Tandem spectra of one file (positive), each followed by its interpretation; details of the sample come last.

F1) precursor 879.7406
74.097 [0.014]
81.070 [0.008] <C6H9+>
95.086 [0.009] <C7H11+>
97.101 [0.006] <C7H13+>
111.147 [0.006]
149.133 [0.005] <C11H17+>
166.813 [0.006]
230.076 [0.007]
288.720 [0.007]
341.808 [0.006]
571.469 [0.006] <C35H64NaO4+>
575.505 [0.065] <C37H67O4+>
577.520 [0.013] <C37H69O4+>
597.485 [0.126]
599.506 [0.014] <C39H67O4+>
603.538 [0.023]
623.505 [0.033]
625.518 [0.035]
879.741 [1.000] <C55H100NaO6+ precursor>
-> Ion C55H100NaO6+, likely [M+Na]+ of C55H100O6; structure open. Class: Glycerolipids. Confidence 0.96.

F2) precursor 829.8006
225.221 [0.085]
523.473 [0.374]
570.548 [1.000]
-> Unassigned.

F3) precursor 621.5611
123.897 [0.097]
133.101 [0.110] <C10H13+>
159.117 [0.133] <C12H15+>
163.148 [0.096] <C12H19+>
187.149 [0.106] <C14H19+>
201.164 [0.185] <C15H21+>
213.164 [0.234] <C16H21+>
348.185 [0.121]
367.337 [1.000] <C27H43+>
521.792 [0.111]
-> Tentative composition C43H73O2+. Class: Steroids and steroid derivatives. Confidence 0.84.
Possible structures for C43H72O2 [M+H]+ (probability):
  zymosteryl palmitoleate, CCCCCCC=CCCCCCCCC(=O)OC1CCC2(C)C3=C(CCC2C1)C1CCC(C(C)CCC=C(C)C)C1(C)CC3 0.11
  not listed 0.89

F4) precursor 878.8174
76.968 [0.040]
87.920 [0.042]
88.112 [1.000]
114.028 [0.050]
169.921 [0.052]
189.114 [0.047]
235.111 [0.046]
250.152 [0.050]
335.981 [0.049]
483.403 [0.051] <C29H55O5+>
525.076 [0.052]
602.430 [0.059]
628.743 [0.057]
633.780 [0.057]
-> Ion formula C55H108NO6+; adduct and structure open. Confidence 0.92.

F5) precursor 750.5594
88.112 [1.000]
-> No annotation.

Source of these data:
Sample origin: Homo sapiens
Mass spectrometer: Thermo Q Exactive Orbitrap
Study design: Lipidomics of prostate cancer 22Rv1 cells comparing control with two CRISPR knockouts of THEM6, a gene linked to treatment resistance and lipid homeostasis. Each cell line was extracted in three biological replicates with three technical injections each.
Genotype: THEM6 knockout 2 (CRISPR)
Material: prostate cancer cells
Strain: 22Rv1
Extract: butanol-methanol 1:1
Run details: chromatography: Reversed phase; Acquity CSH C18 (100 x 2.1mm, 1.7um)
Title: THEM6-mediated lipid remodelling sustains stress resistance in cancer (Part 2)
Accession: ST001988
